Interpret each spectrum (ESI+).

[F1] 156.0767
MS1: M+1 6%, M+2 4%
95.0608 <6>(C5H7N2+ loss of CH3NO2)  110.0716 <100>(C5H8N3+ histidine immonium)  156.0767 <25>(C6H10N3O2+ (precursor))
Interpretation: Best structure, with high confidence: histidine, NC(Cc1c[nH]cn1)C(=O)O (C6H9N3O2, [M+H]+). Likely class: Carboxylic acids and derivatives. RT 11.1 min. CE 35.
Structure candidates for C6H9N3O2 [M+H]+, most likely first: histidine, NC(Cc1c[nH]cn1)C(=O)O 0.90; not listed 0.10

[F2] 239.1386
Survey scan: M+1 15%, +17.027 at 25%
56.0502 <4>  110.0610 <3>  148.1128 <6>(C10H14N+ loss of C2H5NO3)  164.1077 <5>(C10H14NO+ loss of C2H5NO2)
165.1390 <9>(C10H17N2+ loss of C2H2O3)  166.1223 <8>(C10H16NO+ loss of C2H3NO2)  176.1072 <12>(C11H14NO+ loss of CH5NO2)  193.1335 <100>(C11H17N2O+ loss of CH2O2)
194.1186 <4>(C11H16NO2+ loss of CH3NO)  212.1282 <24>(C11H18NO3+ loss of HCN)  221.1285 <12>(C12H17N2O2+ loss of H2O)  239.1388 <33>(C12H19N2O3+ (precursor))
Interpretation: Ion formula C12H19N2O3+; adduct and structure open. RT 11.1 min. CE 35.
Structure candidates for C12H18N2O3 [M+H]+, most likely first: O=C(O)C1C2CNCC(C2)C2CCCC(=O)N21 0.04; 2-amino-6-(2-formyl-5-methylpyrrol-1-yl)hexanoic acid, Cc1ccc(C=O)n1CCCCC(N)C(=O)O (in silico) 0.04; O=C(O)C1CC2(CN1)CC1(CCCC1)NC2=O 0.03; not listed 0.89

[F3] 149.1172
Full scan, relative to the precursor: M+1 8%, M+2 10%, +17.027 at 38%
53.0601 <4>  59.0500 <28>(C3H7O+ loss of C4H10O2)  64.8919 <4>  73.0655 <100>(C4H9O+ loss of C3H8O2)
121.0289 <8>  124.0303 <5>  135.0732 <5>
Interpretation: Likely formula C7H16O3 ([M+H]+, ion C7H17O3+). RT 11.3 min. CE 35.
Structure candidates for C7H16O3 [M+H]+, most likely first: 1-(1-methoxypropan-2-yloxy)propan-2-ol, COCC(C)OCC(C)O 0.21; 2-(2-methoxypropoxy)propan-1-ol, COC(C)COC(C)CO 0.03; not listed 0.76

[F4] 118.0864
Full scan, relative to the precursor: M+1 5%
66.0677 <17>  74.0606 <100>(C3H8NO+ loss of C2H4O)  78.0562 <17>  80.0774 <16>
Interpretation: Ion formula C5H12NO2+; adduct and structure open. RT 11.4 min. CE 35.

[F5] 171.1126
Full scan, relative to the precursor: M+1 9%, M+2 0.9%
72.0451 <7>(C3H6NO+ loss of C5H9NO)  83.0861 <2>(C6H11+ loss of C2H4N2O2)  89.0714 <14>(C3H9N2O+ loss of C5H6O)  97.0655 <1>
108.0808 <2>(C7H10N+ loss of CH5NO2)  114.0916 <5>(C6H12NO+ loss of C2H3NO)  125.1074 <28>(C7H13N2+ loss of CH2O2)  126.0914 <5>(C7H12NO+ loss of CH3NO)
142.0861 <4>(C7H12NO2+ loss of CH3N)  153.1019 <3>(C8H13N2O+ loss of H2O)  154.0860 <6>(C8H12NO2+ loss of NH3)  171.1127 <100>(C8H15N2O2+ (precursor))
Interpretation: Ion formula C8H15N2O2+; adduct and structure open. RT 11.4 min. CE 35.
Structure candidates for C8H14N2O2 [M+H]+, most likely first: 1,5-diazecane-2,6-dione, O=C1CCCCNC(=O)CCN1 0.10; not listed 0.90

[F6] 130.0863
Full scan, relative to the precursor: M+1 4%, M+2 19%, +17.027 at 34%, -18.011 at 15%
59.0140 <12>  84.0450 <73>(C4H6NO+ loss of C2H6O)  84.0812 <100>(C5H10N+ loss of CH2O2)  85.0654 <13>(C5H9O+ loss of CH3NO)
86.0063 <14>  113.0602 <18>(C6H9O2+ loss of NH3)  130.0863 <98>(C6H12NO2+ (precursor))
Interpretation: Ion formula C6H12NO2+; adduct and structure open. RT 11.4 min. CE 35.
Structure candidates, most likely first: Pipecolic acid, O=C(O)C1CCCCN1 as [M+H]+ 0.13; cycloleucine, NC1(C(=O)O)CCCC1 as [M+H]+ 0.07; 2-iminohexanoic acid, CCCCC(=N)C(=O)O as [M+H]+ 0.04; Hydroxyisoleucine, CC(O)C(C)C(N)C(=O)O as [M+H-H2O]+ 0.03; not listed 0.73

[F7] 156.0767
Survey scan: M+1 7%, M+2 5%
95.0608 <7>(C5H7N2+ loss of CH3NO2)  110.0716 <100>(C5H8N3+ histidine immonium)  156.0768 <26>(C6H10N3O2+ (precursor))
Interpretation: Best structure, with high confidence: histidine, NC(Cc1c[nH]cn1)C(=O)O (C6H9N3O2, [M+H]+). RT 11.5 min. CE 35.
Structure candidates for C6H9N3O2 [M+H]+, most likely first: histidine, NC(Cc1c[nH]cn1)C(=O)O 0.90; not listed 0.10

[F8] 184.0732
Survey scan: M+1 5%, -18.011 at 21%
55.9866 <2>  60.0815 <4>(C3H10N+)  86.0970 <30>(C5H12N+ loss of H3PO4)  122.1640 <2>
125.0000 <32>(C2H6O4P+ loss of C3H9N)  184.0735 <100>(C5H15NO4P+ (precursor))
Interpretation: Ion formula C5H15NO4P+; adduct and structure open. RT 11.5 min. CE 35.

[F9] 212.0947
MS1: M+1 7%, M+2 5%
58.0660 <1>(C3H8N+)  72.0815 <2>(C4H10N+)  90.0918 <7>(C4H12NO+)  123.0112 <5>(C3H7O3S+ loss of C4H11NO)
168.0690 <3>(C5H14NO3S+ loss of C2H4O)  212.0950 <100>(C7H18NO4S+ (precursor))
Interpretation: Ion formula C7H18NO4S+; adduct and structure open. Likely class: Organic sulfonic acids and derivatives. RT 11.5 min. CE 35.

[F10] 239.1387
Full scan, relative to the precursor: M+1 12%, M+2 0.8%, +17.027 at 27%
56.0502 <4>  148.1122 <6>(C10H14N+ loss of C2H5NO3)  164.1070 <7>(C10H14NO+ loss of C2H5NO2)  165.1385 <10>(C10H17N2+ loss of C2H2O3)
166.1221 <7>(C10H16NO+ loss of C2H3NO2)  176.1068 <14>(C11H14NO+ loss of CH5NO2)  193.1335 <100>(C11H17N2O+ loss of CH2O2)  194.1188 <4>
212.1278 <21>(C11H18NO3+ loss of HCN)  221.1285 <11>(C12H17N2O2+ loss of H2O)  239.1391 <34>(C12H19N2O3+ (precursor))
Interpretation: Ion formula C12H19N2O3+; adduct and structure open. RT 11.5 min. CE 35.
Structure candidates for C12H18N2O3 [M+H]+, most likely first: O=C(O)C1C2CNCC(C2)C2CCCC(=O)N21 0.04; 2-amino-6-(2-formyl-5-methylpyrrol-1-yl)hexanoic acid, Cc1ccc(C=O)n1CCCCC(N)C(=O)O (in silico) 0.04; O=C(O)C1CC2(CN1)CC1(CCCC1)NC2=O 0.03; not listed 0.89

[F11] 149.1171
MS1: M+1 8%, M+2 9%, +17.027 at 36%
59.0499 <21>(C3H7O+ loss of C4H10O2)  73.0654 <100>(C4H9O+ loss of C3H8O2)  125.8460 <4>
Interpretation: Ion formula C7H17O3+; adduct and structure open. Likely class: Organooxygen compounds. RT 11.7 min. CE 35.

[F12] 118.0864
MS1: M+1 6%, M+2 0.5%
59.0653 <20>  74.0609 <100>(C3H8NO+ loss of C2H4O)  83.9764 <23>  102.0555 <37>(C4H8NO2+ loss of CH4)
Interpretation: Ion formula C5H12NO2+; adduct and structure open. RT 11.8 min. CE 35.

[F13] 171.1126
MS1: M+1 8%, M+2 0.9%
72.0450 <8>(C3H6NO+ loss of C5H9NO)  83.0859 <3>(C6H11+ loss of C2H4N2O2)  89.0713 <12>(C3H9N2O+ loss of C5H6O)  108.0811 <1>(C7H10N+ loss of CH5NO2)
114.0916 <4>(C6H12NO+ loss of C2H3NO)  125.1075 <33>(C7H13N2+ loss of CH2O2)  126.0913 <4>(C7H12NO+ loss of CH3NO)  142.0865 <5>(C7H12NO2+ loss of CH3N)
153.1024 <2>(C8H13N2O+ loss of H2O)  154.0863 <6>(C8H12NO2+ loss of NH3)  171.1127 <100>(C8H15N2O2+ (precursor))
Interpretation: Ion formula C8H15N2O2+; adduct and structure open. RT 11.8 min. CE 35.
Structure candidates for C8H14N2O2 [M+H]+, most likely first: 1,5-diazecane-2,6-dione, O=C1CCCCNC(=O)CCN1 0.10; not listed 0.90

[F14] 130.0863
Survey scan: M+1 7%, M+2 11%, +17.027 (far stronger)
73.0215 <4>  84.0450 <21>(C4H6NO+ loss of C2H6O)  84.0813 <100>(C5H10N+ loss of CH2O2)  85.0659 <4>
86.0064 <5>  130.0864 <71>(C6H12NO2+ (precursor))
Interpretation: Likely formula C6H11NO2 ([M+H]+, ion C6H12NO2+). RT 11.8 min. CE 35.
Structure candidates for C6H11NO2 [M+H]+, most likely first: Pipecolic acid, O=C(O)C1CCCCN1 0.10; N-Methyl-L-proline, CN1CCCC1C(=O)O 0.04; not listed 0.86

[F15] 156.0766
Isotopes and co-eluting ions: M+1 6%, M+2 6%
95.0610 <6>(C5H7N2+ loss of CH3NO2)  110.0716 <100>(C5H8N3+ histidine immonium)  156.0767 <26>(C6H10N3O2+ (precursor))
Interpretation: Best structure, with high confidence: histidine, NC(Cc1c[nH]cn1)C(=O)O (C6H9N3O2, [M+H]+). RT 11.9 min. CE 35.
Structure candidates for C6H9N3O2 [M+H]+, most likely first: histidine, NC(Cc1c[nH]cn1)C(=O)O 0.91; not listed 0.09

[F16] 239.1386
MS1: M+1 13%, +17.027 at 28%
56.0503 <5>(C3H6N+)  148.1126 <5>(C10H14N+ loss of C2H5NO3)  164.1075 <7>(C10H14NO+ loss of C2H5NO2)  165.1386 <14>(C10H17N2+ loss of C2H2O3)
166.1226 <8>(C10H16NO+ loss of C2H3NO2)  176.1074 <14>(C11H14NO+ loss of CH5NO2)  193.1336 <100>(C11H17N2O+ loss of CH2O2)  194.0848 <3>
194.1178 <4>  212.1281 <23>(C11H18NO3+ loss of HCN)  221.1283 <16>(C12H17N2O2+ loss of H2O)  239.1390 <36>(C12H19N2O3+ (precursor))
Interpretation: Ion formula C12H19N2O3+; adduct and structure open. Likely class: Carboxylic acids and derivatives. RT 11.9 min. CE 35.
Structure candidates for C12H18N2O3 [M+H]+, most likely first: O=C(O)C1C2CNCC(C2)C2CCCC(=O)N21 0.04; 2-amino-6-(2-formyl-5-methylpyrrol-1-yl)hexanoic acid, Cc1ccc(C=O)n1CCCCC(N)C(=O)O (in silico) 0.04; O=C(O)C1CC2(CN1)CC1(CCCC1)NC2=O 0.03; not listed 0.89

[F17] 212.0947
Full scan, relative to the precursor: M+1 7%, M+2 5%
58.0661 <1>(C3H8N+)  72.0814 <2>(C4H10N+)  90.0918 <7>(C4H12NO+)  123.0112 <5>(C3H7O3S+ loss of C4H11NO)
168.0687 <3>(C5H14NO3S+ loss of C2H4O)  212.0949 <100>(C7H18NO4S+ (precursor))
Interpretation: Ion formula C7H18NO4S+; adduct and structure open. RT 12.1 min. CE 35.

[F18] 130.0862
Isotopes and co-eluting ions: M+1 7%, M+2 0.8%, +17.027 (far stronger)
84.0813 <100>(C5H10N+ loss of CH2O2)  130.0863 <69>(C6H12NO2+ (precursor))
Interpretation: Likely formula C6H11NO2 ([M+H]+, ion C6H12NO2+). RT 12.2 min. CE 35.
Structure candidates for C6H11NO2 [M+H]+, most likely first: Pipecolic acid, O=C(O)C1CCCCN1 0.14; not listed 0.86

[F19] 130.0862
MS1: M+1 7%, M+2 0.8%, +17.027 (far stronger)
53.9958 <27>  63.0625 <29>  86.0610 <36>(C4H8NO+ loss of C2H4O)  86.0974 <100>(C5H12N+ loss of CO2)
90.0556 <49>(C3H8NO2+ loss of C3H4)
Interpretation: Ion formula C6H12NO2+; adduct and structure open. RT 12.2 min. CE 35.

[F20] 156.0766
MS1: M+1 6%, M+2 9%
83.0611 <3>  95.0609 <6>(C5H7N2+ loss of CH3NO2)  110.0716 <100>(C5H8N3+ histidine immonium)  156.0767 <28>(C6H10N3O2+ (precursor))
Interpretation: Best structure, with high confidence: histidine, NC(Cc1c[nH]cn1)C(=O)O (C6H9N3O2, [M+H]+). RT 12.3 min. CE 35.
Structure candidates for C6H9N3O2 [M+H]+, most likely first: histidine, NC(Cc1c[nH]cn1)C(=O)O 0.95; not listed 0.05

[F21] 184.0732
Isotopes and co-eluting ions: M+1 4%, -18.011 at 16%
50.0190 <2>  60.0815 <5>(C3H10N+ protonated trimethylamine)  86.0969 <37>(C5H12N+ loss of H3PO4)  89.1196 <2>
114.0524 <3>  124.9999 <33>(C2H6O4P+ loss of C3H9N)  160.1372 <3>  170.8807 <2>
184.0734 <100>(C5H15NO4P+ (precursor))
Interpretation: Best structure, with high confidence: Phosphocholine, C[N+](C)(C)CCOP(=O)([O-])O (C5H15NO4P, [M]+). RT 12.3 min. CE 35.
Structure candidates for C5H14NO4P [M]+, most likely first: Phosphocholine, C[N+](C)(C)CCOP(=O)([O-])O 0.94; not listed 0.06

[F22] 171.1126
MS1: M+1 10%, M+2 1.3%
72.0451 <8>(C3H6NO+ loss of C5H9NO)  83.0860 <2>(C6H11+ loss of C2H4N2O2)  89.0714 <14>(C3H9N2O+ loss of C5H6O)  108.0809 <3>(C7H10N+ loss of CH5NO2)
114.0916 <4>(C6H12NO+ loss of C2H3NO)  125.1076 <29>(C7H13N2+ loss of CH2O2)  126.0916 <5>(C7H12NO+ loss of CH3NO)  142.0864 <5>(C7H12NO2+ loss of CH3N)
153.1026 <2>(C8H13N2O+ loss of H2O)  154.0866 <5>(C8H12NO2+ loss of NH3)  171.1128 <100>(C8H15N2O2+ (precursor))
Interpretation: Ion formula C8H15N2O2+; adduct and structure open. RT 12.4 min. CE 35.
Structure candidates for C8H14N2O2 [M+H]+, most likely first: 1,5-diazecane-2,6-dione, O=C1CCCCNC(=O)CCN1 0.10; not listed 0.90

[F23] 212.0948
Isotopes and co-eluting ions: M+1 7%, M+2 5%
58.0660 <1>(C3H8N+)  72.0814 <2>(C4H10N+)  90.0919 <6>(C4H12NO+)  123.0113 <5>(C3H7O3S+ loss of C4H11NO)
168.0689 <3>(C5H14NO3S+ loss of C2H4O)  212.0950 <100>(C7H18NO4S+ (precursor))
Interpretation: Ion formula C7H18NO4S+; adduct and structure open. RT 12.5 min. CE 35.

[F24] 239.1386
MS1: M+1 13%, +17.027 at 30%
56.0504 <4>  148.1126 <5>(C10H14N+ loss of C2H5NO3)  164.1075 <5>(C10H14NO+ loss of C2H5NO2)  165.1383 <11>(C10H17N2+ loss of C2H2O3)
166.1233 <6>(C10H16NO+ loss of C2H3NO2)  176.1073 <12>(C11H14NO+ loss of CH5NO2)  193.1336 <100>(C11H17N2O+ loss of CH2O2)  212.1280 <22>(C11H18NO3+ loss of HCN)
221.1283 <14>(C12H17N2O2+ loss of H2O)  239.1392 <30>(C12H19N2O3+ (precursor))
Interpretation: Ion formula C12H19N2O3+; adduct and structure open. Likely class: Carboxylic acids and derivatives. RT 12.5 min. CE 35.
Structure candidates for C12H18N2O3 [M+H]+, most likely first: O=C(O)C1C2CNCC(C2)C2CCCC(=O)N21 0.04; 2-amino-6-(2-formyl-5-methylpyrrol-1-yl)hexanoic acid, Cc1ccc(C=O)n1CCCCC(N)C(=O)O (in silico) 0.04; O=C(O)C1CC2(CN1)CC1(CCCC1)NC2=O 0.03; not listed 0.89

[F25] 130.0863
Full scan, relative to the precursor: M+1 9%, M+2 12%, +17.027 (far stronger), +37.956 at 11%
66.0550 <6>  70.0659 <14>(C4H8N+ loss of C2H4O2)  70.9482 <6>  71.0499 <10>(C4H7O+ loss of C2H5NO)
71.8996 <7>  84.0407 <6>  84.0450 <34>(C4H6NO+ loss of C2H6O)  84.0813 <100>(C5H10N+ loss of CH2O2)
88.0765 <10>(C4H10NO+ loss of C2H2O)  130.0867 <77>(C6H12NO2+ (precursor))
Interpretation: Ion formula C6H12NO2+; adduct and structure open. Likely class: Carboxylic acids and derivatives. RT 12.6 min. CE 35.

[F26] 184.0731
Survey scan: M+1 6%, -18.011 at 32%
56.0347 <3>  56.0382 <3>  74.0680 <3>  86.0970 <34>(C5H12N+ loss of H3PO4)
125.0001 <27>(C2H6O4P+ loss of C3H9N)  184.0735 <100>(C5H15NO4P+ (precursor))
Interpretation: Ion formula C5H15NO4P+; adduct and structure open. RT 12.7 min. CE 35.

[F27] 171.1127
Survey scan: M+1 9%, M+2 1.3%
72.0451 <8>(C3H6NO+ loss of C5H9NO)  83.0861 <4>(C6H11+ loss of C2H4N2O2)  89.0714 <15>(C3H9N2O+ loss of C5H6O)  108.0811 <1>(C7H10N+ loss of CH5NO2)
114.0914 <4>(C6H12NO+ loss of C2H3NO)  125.1075 <32>(C7H13N2+ loss of CH2O2)  126.0915 <5>(C7H12NO+ loss of CH3NO)  142.0865 <4>(C7H12NO2+ loss of CH3N)
153.1026 <2>(C8H13N2O+ loss of H2O)  154.0864 <5>(C8H12NO2+ loss of NH3)  171.1127 <100>(C8H15N2O2+ (precursor))
Interpretation: Ion formula C8H15N2O2+; adduct and structure open. RT 12.8 min. CE 35.
Structure candidates for C8H14N2O2 [M+H]+, most likely first: 1,5-diazecane-2,6-dione, O=C1CCCCNC(=O)CCN1 0.10; not listed 0.90

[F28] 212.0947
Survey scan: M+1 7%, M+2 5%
58.0660 <1>(C3H8N+)  72.0814 <2>(C4H10N+)  90.0918 <7>(C4H12NO+)  123.0112 <6>(C3H7O3S+ loss of C4H11NO)
168.0690 <3>(C5H14NO3S+ loss of C2H4O)  212.0949 <100>(C7H18NO4S+ (precursor))
Interpretation: Ion formula C7H18NO4S+; adduct and structure open. RT 12.9 min. CE 35.

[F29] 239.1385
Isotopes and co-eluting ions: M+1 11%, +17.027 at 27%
56.0504 <4>(C3H6N+)  148.1123 <4>(C10H14N+ loss of C2H5NO3)  164.1075 <6>(C10H14NO+ loss of C2H5NO2)  165.1388 <13>(C10H17N2+ loss of C2H2O3)
166.1224 <8>(C10H16NO+ loss of C2H3NO2)  176.1070 <12>(C11H14NO+ loss of CH5NO2)  193.1336 <100>(C11H17N2O+ loss of CH2O2)  212.1280 <20>(C11H18NO3+ loss of HCN)
221.1279 <10>(C12H17N2O2+ loss of H2O)  239.1392 <33>(C12H19N2O3+ (precursor))
Interpretation: Ion formula C12H19N2O3+; adduct and structure open. RT 12.9 min. CE 35.
Structure candidates for C12H18N2O3 [M+H]+, most likely first: O=C(O)C1C2CNCC(C2)C2CCCC(=O)N21 0.04; 2-amino-6-(2-formyl-5-methylpyrrol-1-yl)hexanoic acid, Cc1ccc(C=O)n1CCCCC(N)C(=O)O (in silico) 0.04; O=C(O)C1CC2(CN1)CC1(CCCC1)NC2=O 0.03; not listed 0.89

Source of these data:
Organism: Mus musculus
MS platform: Thermo Q Exactive Orbitrap
Preparation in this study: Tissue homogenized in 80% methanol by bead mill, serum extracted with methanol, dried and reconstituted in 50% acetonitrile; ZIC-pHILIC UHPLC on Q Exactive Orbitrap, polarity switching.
Genotype: wild type dam
Treatment: 13C-glucose infusion of dam for 3 hours
Time: embryonic day 10
Health: normal pregnancy (euglycemic)
Material: fetal brain
Project: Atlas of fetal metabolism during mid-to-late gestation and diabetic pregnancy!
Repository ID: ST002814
